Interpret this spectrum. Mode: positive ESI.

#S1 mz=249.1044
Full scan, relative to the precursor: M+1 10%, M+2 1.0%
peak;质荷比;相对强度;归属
1;136.0459;999;C4H7N3NaO+ (C4H7N3O lost)
2;137.0498;14;
3;210.0452;12;
Result: Composition C8H14N6NaO2+; not identified further. Another ion of the same compound would help confirm this. It comes off at 81 s. CE 17.

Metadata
Source: Homo sapiens
Mass spectrometer: Agilent 6550 QTOF
Material: follicular fluid
Method: RPLC positive mode
This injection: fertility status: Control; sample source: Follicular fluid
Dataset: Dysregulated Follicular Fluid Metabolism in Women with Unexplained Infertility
